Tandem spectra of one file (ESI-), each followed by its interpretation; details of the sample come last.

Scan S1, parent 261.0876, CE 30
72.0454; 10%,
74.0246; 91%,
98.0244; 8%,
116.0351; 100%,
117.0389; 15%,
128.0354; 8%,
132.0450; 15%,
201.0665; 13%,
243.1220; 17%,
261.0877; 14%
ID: Composition C13H13N2O4-; not identified further. Estimated probability 1.00. RT = 3.5 min.
Peak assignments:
72.0454 C3H6NO- (loss of C10H7NO3)
74.0246 C2H4NO2- (loss of C11H9NO2)
98.0244 C4H4NO2- (loss of C9H9NO2)
116.0351 C4H6NO3- (loss of C9H7NO)
128.0354 C5H6NO3- (loss of C8H7NO)
132.0450 C8H6NO- (loss of C5H7NO3)
201.0665 C11H9N2O2- (loss of C2H4O2)
261.0877 C13H13N2O4- precursor

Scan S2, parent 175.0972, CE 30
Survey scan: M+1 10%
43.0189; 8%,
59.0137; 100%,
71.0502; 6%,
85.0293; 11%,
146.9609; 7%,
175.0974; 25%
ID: Likely formula C8H16O4 ([M-H]-, ion C8H15O4-). Estimated probability 0.93. RT = 3.5 min.
Peak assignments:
43.0189 C2H3O- (loss of C6H12O3)
59.0137 C2H3O2- (loss of C6H12O2)
71.0502 C4H7O- (loss of C4H8O3)
85.0293 C4H5O2- (loss of C4H10O2)
175.0974 C8H15O4- precursor

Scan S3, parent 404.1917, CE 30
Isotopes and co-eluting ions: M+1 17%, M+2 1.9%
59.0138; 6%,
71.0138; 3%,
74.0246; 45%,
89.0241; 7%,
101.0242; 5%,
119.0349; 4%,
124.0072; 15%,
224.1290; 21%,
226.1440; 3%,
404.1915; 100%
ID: Likely formula C18H31NO9 ([M-H]-, ion C18H30NO9-). Estimated probability 0.97. RT = 3.5 min.
Peak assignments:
59.0138 C2H3O2-
71.0138 C3H3O2-
74.0246 C2H4NO2-
89.0241 C3H5O3-
101.0242 C4H5O3-
119.0349 C4H7O4-
224.1290 C12H18NO3- (loss of C6H12O6)
226.1440 C12H20NO3- (loss of C6H10O6)
404.1915 C18H30NO9- precursor

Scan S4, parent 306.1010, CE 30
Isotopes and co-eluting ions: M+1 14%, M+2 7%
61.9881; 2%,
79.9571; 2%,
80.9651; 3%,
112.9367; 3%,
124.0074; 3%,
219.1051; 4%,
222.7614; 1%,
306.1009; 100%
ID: Composition C12H20NO6S-; not identified further. Estimated probability 0.97. RT = 3.5 min.
Peak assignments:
80.9651 HO3S-
124.0074 C2H6NO3S- (loss of C10H14O3)
219.1051 C10H19O3S- (loss of C2HNO3)
306.1009 C12H20NO6S- precursor

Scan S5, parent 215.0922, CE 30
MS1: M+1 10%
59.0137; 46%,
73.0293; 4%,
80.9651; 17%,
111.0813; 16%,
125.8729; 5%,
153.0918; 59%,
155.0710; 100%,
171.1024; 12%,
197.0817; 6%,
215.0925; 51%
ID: Composition C10H15O5-; not identified further. Estimated probability 1.00. RT = 3.6 min.
Peak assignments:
59.0137 C2H3O2- (loss of C8H12O3)
73.0293 C3H5O2- (loss of C7H10O3)
111.0813 C7H11O- (loss of C3H4O4)
153.0918 C9H13O2- (loss of CH2O3)
155.0710 C8H11O3- (loss of C2H4O2)
171.1024 C9H15O3- (loss of CO2)
197.0817 C10H13O4- (loss of H2O)
215.0925 C10H15O5- precursor

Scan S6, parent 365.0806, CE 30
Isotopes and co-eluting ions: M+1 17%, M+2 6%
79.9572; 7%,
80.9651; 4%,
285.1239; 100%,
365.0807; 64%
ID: Likely formula C16H18N2O6S ([M-H]-, ion C16H17N2O6S-). Estimated probability 0.96. RT = 3.7 min.
Peak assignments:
80.9651 HO3S-
285.1239 C16H17N2O3- (loss of SO3)
365.0807 C16H17N2O6S- precursor

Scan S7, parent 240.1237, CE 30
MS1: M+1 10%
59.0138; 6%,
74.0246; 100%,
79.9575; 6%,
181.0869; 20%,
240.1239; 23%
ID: Likely formula C12H19NO4 ([M-H]-, ion C12H18NO4-). Class: Carboxylic acids and derivatives. Estimated probability 0.96. RT = 3.7 min.
Peak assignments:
59.0138 C2H3O2- (loss of C10H15NO2)
74.0246 C2H4NO2- (loss of C10H14O2)
181.0869 C10H13O3- (loss of C2H5NO)
240.1239 C12H18NO4- precursor

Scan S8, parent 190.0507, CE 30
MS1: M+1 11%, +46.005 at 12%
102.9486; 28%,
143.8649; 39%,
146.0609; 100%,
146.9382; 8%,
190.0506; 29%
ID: Likely formula C10H9NO3 ([M-H]-, ion C10H8NO3-). Class: Indoles and derivatives. Estimated probability 0.98. RT = 3.6 min.
Candidates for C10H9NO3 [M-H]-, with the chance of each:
(2-oxo-2,3-dihydro-1H-indol-3-yl)acetic acid, O=C(O)CC1C(O)=Nc2ccccc21 (33%)
4-hydroxy-1,2-dihydroquinoline-2-carboxylic acid, O=C(O)C1C=C(O)c2ccccc2N1 (6%)
other (61%)
Peak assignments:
146.0609 C9H8NO- (loss of CO2)
190.0506 C10H8NO3- precursor

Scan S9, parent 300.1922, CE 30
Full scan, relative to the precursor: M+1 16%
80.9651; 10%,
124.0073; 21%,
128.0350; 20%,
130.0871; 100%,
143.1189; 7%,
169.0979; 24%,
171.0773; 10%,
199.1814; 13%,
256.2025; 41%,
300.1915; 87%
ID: Composition C14H26N3O4-; not identified further. Estimated probability 1.00. RT = 3.5 min.
Peak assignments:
128.0350 C5H6NO3- (loss of C9H20N2O)
130.0871 C6H12NO2- (loss of C8H14N2O2)
143.1189 C7H15N2O- (loss of C7H11NO3)
169.0979 C8H13N2O2- (loss of C6H13NO2)
171.0773 C7H11N2O3- (loss of C7H15NO)
199.1814 C11H23N2O- (loss of C3H3NO3)
256.2025 C13H26N3O2- (loss of CO2)
300.1915 C14H26N3O4- precursor

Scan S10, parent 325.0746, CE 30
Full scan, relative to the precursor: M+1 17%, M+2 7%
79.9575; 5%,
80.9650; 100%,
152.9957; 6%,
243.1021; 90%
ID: Best formula C15H18O6S as [M-H]-; not identified further. RT = 3.7 min.
Peak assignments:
80.9650 HO3S-
243.1021 C15H15O3- (loss of H2O3S)

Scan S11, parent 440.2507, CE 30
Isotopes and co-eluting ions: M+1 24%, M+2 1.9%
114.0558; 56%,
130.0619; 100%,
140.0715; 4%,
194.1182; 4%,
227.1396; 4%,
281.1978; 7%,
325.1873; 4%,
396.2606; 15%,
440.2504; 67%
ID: Likely formula C20H35N5O6 ([M-H]-, ion C20H34N5O6-). Estimated probability 0.99. RT = 3.5 min.
Peak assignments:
114.0558 C5H8NO2-
130.0619 C4H8N3O2-
140.0715 C7H10NO2-
194.1182 C11H16NO2-
227.1396 C11H19N2O3-
281.1978 C14H25N4O2- (loss of C6H9NO4)
325.1873 C15H25N4O4- (loss of C5H9NO2)
396.2606 C19H34N5O4- (loss of CO2)
440.2504 C20H34N5O6- precursor

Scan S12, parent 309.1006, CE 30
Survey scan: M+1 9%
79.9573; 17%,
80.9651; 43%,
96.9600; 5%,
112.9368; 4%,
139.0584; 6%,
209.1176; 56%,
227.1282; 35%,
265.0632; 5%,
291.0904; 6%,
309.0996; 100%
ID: Composition C12H21O7S-; not identified further. Estimated probability 1.00. RT = 3.5 min.
Peak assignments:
80.9651 HO3S-
96.9600 HO4S-
139.0584 C8H11S- (loss of C4H10O7)
209.1176 C12H17O3- (loss of H4O4S)
227.1282 C12H19O4- (loss of H2O3S)
291.0904 C12H19O6S- (loss of H2O)
309.0996 C12H21O7S- precursor

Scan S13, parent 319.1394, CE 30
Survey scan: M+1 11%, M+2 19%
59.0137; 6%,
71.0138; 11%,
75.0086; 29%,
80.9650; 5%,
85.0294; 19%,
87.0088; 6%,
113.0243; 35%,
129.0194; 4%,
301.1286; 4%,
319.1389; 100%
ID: Likely formula C14H24O8 ([M-H]-, ion C14H23O8-). Estimated probability 0.98. RT = 3.5 min.
Peak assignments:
59.0137 C2H3O2-
71.0138 C3H3O2-
75.0086 C2H3O3-
85.0294 C4H5O2-
87.0088 C3H3O3-
113.0243 C5H5O3-
129.0194 C5H5O4- (loss of C9H18O4)
301.1286 C14H21O7- (loss of H2O)
319.1389 C14H23O8- precursor

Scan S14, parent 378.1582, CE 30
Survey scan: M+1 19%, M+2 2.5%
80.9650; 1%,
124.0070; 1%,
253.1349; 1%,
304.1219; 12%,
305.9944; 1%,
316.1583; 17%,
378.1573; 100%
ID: The ion is best explained as C16H28NO7S-. RT = 3.7 min.
Peak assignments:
80.9650 HO3S-
124.0070 C2H6NO3S-
304.1219 C13H22NO5S- (loss of C3H6O2)
316.1583 C15H26NO4S- (loss of CH2O3)
378.1573 C16H28NO7S- precursor

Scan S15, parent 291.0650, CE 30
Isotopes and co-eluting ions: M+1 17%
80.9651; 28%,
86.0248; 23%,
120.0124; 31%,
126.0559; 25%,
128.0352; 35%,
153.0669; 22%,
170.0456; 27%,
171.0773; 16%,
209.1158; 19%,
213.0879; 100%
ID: Likely formula C10H16N2O6S ([M-H]-, ion C10H15N2O6S-). Class: Carboxylic acids and derivatives. Estimated probability 0.99. RT = 3.6 min.
Candidates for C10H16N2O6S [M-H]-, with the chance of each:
CC(=O)NC(CCC(=O)NC(CS)C(=O)O)C(=O)O (in silico) (22%)
other (78%)
Peak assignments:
80.9651 HO3S-
86.0248 C3H4NO2-
120.0124 C3H6NO2S- (loss of C7H9NO4)
126.0559 C6H8NO2- (loss of C4H7NO4S)
128.0352 C5H6NO3- (loss of C5H9NO3S)
153.0669 C7H9N2O2- (loss of C3H6O4S)
170.0456 C7H8NO4- (loss of C3H7NO2S)
171.0773 C7H11N2O3- (loss of C3H4O3S)
213.0879 C9H13N2O4- (loss of CH2O2S)

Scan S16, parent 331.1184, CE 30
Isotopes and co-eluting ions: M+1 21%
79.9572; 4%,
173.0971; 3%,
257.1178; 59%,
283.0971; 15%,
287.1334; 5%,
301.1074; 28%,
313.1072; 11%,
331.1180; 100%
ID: Likely formula C18H20O6 ([M-H]-, ion C18H19O6-). Estimated probability 0.99. RT = 3.5 min.
Peak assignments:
173.0971 C12H13O- (loss of C6H6O5)
257.1178 C16H17O3- (loss of C2H2O3)
283.0971 C17H15O4- (loss of CH4O2)
301.1074 C17H17O5- (loss of CH2O)
313.1072 C18H17O5- (loss of H2O)
331.1180 C18H19O6- precursor

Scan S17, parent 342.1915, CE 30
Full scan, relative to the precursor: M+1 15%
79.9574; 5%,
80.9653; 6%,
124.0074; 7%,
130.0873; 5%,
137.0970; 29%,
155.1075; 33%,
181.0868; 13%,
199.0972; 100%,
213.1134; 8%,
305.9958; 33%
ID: Lipid CAR 10:2;O2 (C17H29NO6, [M-H]-); chains and positions are not fixed. Estimated probability 0.90. RT = 3.6 min.
Peak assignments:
130.0873 C6H12NO2-
137.0970 C9H13O-
155.1075 C9H15O2- (loss of C8H13NO4)
181.0868 C10H13O3- (loss of C7H15NO3)
199.0972 C10H15O4- (loss of C7H13NO2)
213.1134 C11H17O4- (loss of C6H11NO2)

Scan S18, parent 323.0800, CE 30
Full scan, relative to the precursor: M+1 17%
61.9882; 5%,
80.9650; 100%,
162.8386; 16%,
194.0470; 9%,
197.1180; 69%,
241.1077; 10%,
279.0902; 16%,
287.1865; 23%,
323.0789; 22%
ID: Likely formula C12H20O8S ([M-H]-, ion C12H19O8S-). Estimated probability 0.97. RT = 3.6 min.
Peak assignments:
80.9650 HO3S-
197.1180 C11H17O3- (loss of CH2O5S)
241.1077 C12H17O5- (loss of H2O3S)
279.0902 C11H19O6S- (loss of CO2)
323.0789 C12H19O8S- precursor

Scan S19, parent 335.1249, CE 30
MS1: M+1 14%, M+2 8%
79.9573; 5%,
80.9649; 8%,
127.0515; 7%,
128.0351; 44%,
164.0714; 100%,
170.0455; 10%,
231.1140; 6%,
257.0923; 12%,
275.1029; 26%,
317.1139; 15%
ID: Composition C16H19N2O6-; not identified further. Class: Carboxylic acids and derivatives. Estimated probability 0.99. RT = 3.6 min.
Peak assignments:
127.0515 C5H7N2O2-
128.0351 C5H6NO3-
164.0714 C9H10NO2- (loss of C7H9NO4)
170.0455 C7H8NO4- (loss of C9H11NO2)
231.1140 C13H15N2O2- (loss of C3H4O4)
257.0923 C14H13N2O3- (loss of C2H6O3)
275.1029 C14H15N2O4- (loss of C2H4O2)
317.1139 C16H17N2O5- (loss of H2O)

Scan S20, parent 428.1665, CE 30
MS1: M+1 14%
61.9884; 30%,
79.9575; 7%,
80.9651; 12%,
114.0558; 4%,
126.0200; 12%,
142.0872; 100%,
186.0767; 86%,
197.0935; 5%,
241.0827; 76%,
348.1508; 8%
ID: Unknown. RT = 3.6 min

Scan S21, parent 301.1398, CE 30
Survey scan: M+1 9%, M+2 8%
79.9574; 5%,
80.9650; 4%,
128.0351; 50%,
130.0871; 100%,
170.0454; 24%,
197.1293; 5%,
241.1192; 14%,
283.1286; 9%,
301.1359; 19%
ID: Composition C13H21N2O6-; not identified further. Class: Carboxylic acids and derivatives. Estimated probability 1.00. RT = 3.5 min.
Peak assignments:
128.0351 C5H6NO3- (loss of C8H15NO3)
130.0871 C6H12NO2- (loss of C7H9NO4)
170.0454 C7H8NO4- (loss of C6H13NO2)
197.1293 C10H17N2O2- (loss of C3H4O4)
241.1192 C11H17N2O4- (loss of C2H4O2)
283.1286 C13H19N2O5- (loss of H2O)

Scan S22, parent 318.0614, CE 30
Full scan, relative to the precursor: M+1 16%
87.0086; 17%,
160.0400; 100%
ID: Ion formula probably C15H12NO7-. Estimated probability 0.74. RT = 3.5 min.
Peak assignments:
87.0086 C3H3O3-
160.0400 C9H6NO2- (loss of C6H6O5)

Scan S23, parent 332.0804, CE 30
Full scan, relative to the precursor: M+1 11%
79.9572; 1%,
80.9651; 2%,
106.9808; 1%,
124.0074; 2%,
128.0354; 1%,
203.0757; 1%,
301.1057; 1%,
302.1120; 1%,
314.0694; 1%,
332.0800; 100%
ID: Likely formula C13H19NO7S ([M-H]-, ion C13H18NO7S-). Estimated probability 0.86. RT = 3.5 min.
Peak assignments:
80.9651 HO3S-
106.9808 C2H3O3S-
124.0074 C2H6NO3S-
128.0354 C5H6NO3-
314.0694 C13H16NO6S- (loss of H2O)
332.0800 C13H18NO7S- precursor

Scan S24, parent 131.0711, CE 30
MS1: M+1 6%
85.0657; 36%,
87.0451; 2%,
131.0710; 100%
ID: Composition C6H11O3-; not identified further. Estimated probability 1.00. RT = 3.7 min.
Peak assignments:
85.0657 C5H9O- (loss of CH2O2)
87.0451 C4H7O2- (loss of C2H4O)
131.0710 C6H11O3- precursor

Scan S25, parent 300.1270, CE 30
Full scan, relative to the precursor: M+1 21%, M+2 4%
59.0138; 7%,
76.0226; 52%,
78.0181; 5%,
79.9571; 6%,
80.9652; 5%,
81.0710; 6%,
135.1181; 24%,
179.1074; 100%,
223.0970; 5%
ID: Formula C14H23NO4S ([M-H]-), rings plus double bonds: 4. No structure assigned. RT = 3.7 min.
Peak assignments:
59.0138 C2H3O2-
76.0226 C2H6NS-
80.9652 HO3S-
81.0710 C6H9-
135.1181 C10H15- (loss of C4H7NO4S)
179.1074 C11H15O2- (loss of C3H7NO2S)
223.0970 C12H15O4- (loss of C2H7NS)

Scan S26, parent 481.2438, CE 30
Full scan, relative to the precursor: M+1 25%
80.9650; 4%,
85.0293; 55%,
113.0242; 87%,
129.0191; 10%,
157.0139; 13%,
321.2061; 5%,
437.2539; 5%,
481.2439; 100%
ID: Composition C25H37O9-; not identified further. Estimated probability 0.93. RT = 3.6 min.
Peak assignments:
85.0293 C4H5O2-
113.0242 C5H5O3-
129.0191 C5H5O4-
157.0139 C6H5O5-
321.2061 C19H29O4- (loss of C6H8O5)
437.2539 C24H37O7- (loss of CO2)
481.2439 C25H37O9- precursor

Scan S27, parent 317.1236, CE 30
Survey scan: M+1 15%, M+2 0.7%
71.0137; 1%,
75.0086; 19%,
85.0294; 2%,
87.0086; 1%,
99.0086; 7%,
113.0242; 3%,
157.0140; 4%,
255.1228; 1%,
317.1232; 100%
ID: Likely formula C14H22O8 ([M-H]-, ion C14H21O8-). Estimated probability 0.97. RT = 3.7 min.
Peak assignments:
71.0137 C3H3O2-
75.0086 C2H3O3-
85.0294 C4H5O2-
87.0086 C3H3O3-
99.0086 C4H3O3-
113.0242 C5H5O3-
157.0140 C6H5O5- (loss of C8H16O3)
255.1228 C13H19O5- (loss of CH2O3)
317.1232 C14H21O8- precursor

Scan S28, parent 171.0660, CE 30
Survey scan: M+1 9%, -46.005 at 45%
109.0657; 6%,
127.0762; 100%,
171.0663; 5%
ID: Composition C8H11O4-; not identified further. This ion alone may not settle the call. Estimated probability 0.95. RT = 3.6 min.
Peak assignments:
109.0657 C7H9O- (loss of CH2O3)
127.0762 C7H11O2- (loss of CO2)
171.0663 C8H11O4- precursor

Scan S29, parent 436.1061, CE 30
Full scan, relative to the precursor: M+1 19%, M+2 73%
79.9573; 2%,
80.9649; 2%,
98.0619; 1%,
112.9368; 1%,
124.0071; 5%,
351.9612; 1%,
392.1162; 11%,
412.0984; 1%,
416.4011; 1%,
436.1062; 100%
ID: Formula only (level 4): C20H23NO8S, [M-H]-. RT = 3.6 min.
Peak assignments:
80.9649 HO3S-
98.0619 C5H8NO-
124.0071 C2H6NO3S-
392.1162 C19H22NO6S- (loss of CO2)
436.1062 C20H22NO8S- precursor

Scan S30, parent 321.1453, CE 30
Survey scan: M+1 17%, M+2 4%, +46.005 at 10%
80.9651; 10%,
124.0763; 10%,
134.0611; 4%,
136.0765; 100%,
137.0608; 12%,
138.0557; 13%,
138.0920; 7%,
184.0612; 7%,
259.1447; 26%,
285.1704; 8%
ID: Likely formula C16H22N2O5 ([M-H]-, ion C16H21N2O5-). Estimated probability 0.86. RT = 3.6 min.
Peak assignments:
124.0763 C7H10NO- (loss of C9H11NO4)
134.0611 C8H8NO- (loss of C8H13NO4)
136.0765 C8H10NO- (loss of C8H11NO4)
137.0608 C8H9O2- (loss of C8H12N2O3)
138.0557 C7H8NO2- (loss of C9H13NO3)
138.0920 C8H12NO- (loss of C8H9NO4)
184.0612 C8H10NO4- (loss of C8H11NO)
259.1447 C15H19N2O2- (loss of CH2O3)

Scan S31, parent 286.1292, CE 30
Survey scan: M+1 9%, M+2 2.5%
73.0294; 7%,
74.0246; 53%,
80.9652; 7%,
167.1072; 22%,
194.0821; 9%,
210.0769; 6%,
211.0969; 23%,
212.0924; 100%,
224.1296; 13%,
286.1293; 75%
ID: Composition C13H20NO6-; not identified further. Class: Carboxylic acids and derivatives. Estimated probability 1.00. RT = 3.5 min.
Peak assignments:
73.0294 C3H5O2-
74.0246 C2H4NO2-
167.1072 C10H15O2- (loss of C3H5NO4)
194.0821 C10H12NO3- (loss of C3H8O3)
210.0769 C10H12NO4- (loss of C3H8O2)
211.0969 C11H15O4- (loss of C2H5NO2)
212.0924 C10H14NO4- (loss of C3H6O2)
224.1296 C12H18NO3- (loss of CH2O3)
286.1293 C13H20NO6- precursor

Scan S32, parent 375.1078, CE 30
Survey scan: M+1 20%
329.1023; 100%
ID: Composition C19H19O8-; not identified further. Estimated probability 0.96. RT = 3.6 min.
Peak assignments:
329.1023 C18H17O6- (loss of CH2O2)

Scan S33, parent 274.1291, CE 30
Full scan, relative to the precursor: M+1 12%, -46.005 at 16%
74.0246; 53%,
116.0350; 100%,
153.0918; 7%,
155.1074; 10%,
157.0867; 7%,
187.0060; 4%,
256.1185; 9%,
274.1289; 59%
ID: Composition C12H20NO6-; not identified further. Class: Carboxylic acids and derivatives. Estimated probability 1.00. RT = 3.5 min.
Peak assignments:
74.0246 C2H4NO2-
116.0350 C4H6NO3- (loss of C8H14O3)
153.0918 C9H13O2- (loss of C3H7NO4)
155.1074 C9H15O2- (loss of C3H5NO4)
157.0867 C8H13O3- (loss of C4H7NO3)
256.1185 C12H18NO5- (loss of H2O)
274.1289 C12H20NO6- precursor

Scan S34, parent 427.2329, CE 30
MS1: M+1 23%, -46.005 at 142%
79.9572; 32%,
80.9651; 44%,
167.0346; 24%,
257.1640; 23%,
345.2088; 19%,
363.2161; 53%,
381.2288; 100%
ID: Unassigned. RT = 3.7 min

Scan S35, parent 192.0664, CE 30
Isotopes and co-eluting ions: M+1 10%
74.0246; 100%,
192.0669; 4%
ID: Ion formula probably C10H10NO3-. Estimated probability 0.81. RT = 3.6 min.
Candidates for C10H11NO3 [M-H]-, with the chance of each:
Phenylacetylglycine, O=C(O)CNC(=O)Cc1ccccc1 (14%)
other (86%)
Peak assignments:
74.0246 C2H4NO2- (loss of C8H6O)
192.0669 C10H10NO3- precursor

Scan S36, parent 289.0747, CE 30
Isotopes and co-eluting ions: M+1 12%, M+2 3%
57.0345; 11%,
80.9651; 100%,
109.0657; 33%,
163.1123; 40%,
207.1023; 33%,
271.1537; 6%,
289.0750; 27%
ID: Ion formula probably C12H17O6S-. Estimated probability 0.51. RT = 3.5 min.
Peak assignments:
57.0345 C3H5O-
80.9651 HO3S-
109.0657 C7H9O- (loss of C5H8O5S)
163.1123 C11H15O- (loss of CH2O5S)
207.1023 C12H15O3- (loss of H2O3S)
289.0750 C12H17O6S- precursor

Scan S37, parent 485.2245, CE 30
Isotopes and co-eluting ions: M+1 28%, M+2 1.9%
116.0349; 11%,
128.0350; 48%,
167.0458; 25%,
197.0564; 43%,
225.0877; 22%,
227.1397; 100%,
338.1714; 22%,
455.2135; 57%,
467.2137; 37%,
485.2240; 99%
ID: Likely formula C21H34N4O9 ([M-H]-, ion C21H33N4O9-). Estimated probability 0.99. RT = 3.5 min.
Peak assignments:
116.0349 C4H6NO3-
128.0350 C5H6NO3-
167.0458 C7H7N2O3-
197.0564 C8H9N2O4-
225.0877 C10H13N2O4-
227.1397 C11H19N2O3-
338.1714 C16H24N3O5- (loss of C5H9NO4)
455.2135 C20H31N4O8- (loss of CH2O)
467.2137 C21H31N4O8- (loss of H2O)
485.2240 C21H33N4O9- precursor

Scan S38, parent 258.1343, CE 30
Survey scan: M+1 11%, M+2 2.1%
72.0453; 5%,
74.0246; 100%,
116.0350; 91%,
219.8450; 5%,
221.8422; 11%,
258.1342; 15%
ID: Likely formula C12H21NO5 ([M-H]-, ion C12H20NO5-). Class: Carboxylic acids and derivatives. Estimated probability 0.99. RT = 3.5 min.
Peak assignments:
72.0453 C3H6NO- (loss of C9H14O4)
74.0246 C2H4NO2- (loss of C10H16O3)
116.0350 C4H6NO3- (loss of C8H14O2)
258.1342 C12H20NO5- precursor

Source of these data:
Sample origin: Mus musculus
MS platform: Thermo Orbitrap Exploris 120
Sample metadata: dose: 0 mg/kg; extract: 80% methanol-water; treatment: saline control (gavage); strain: C57BL/6J; material: ileal contents; time: 8 weeks
Study: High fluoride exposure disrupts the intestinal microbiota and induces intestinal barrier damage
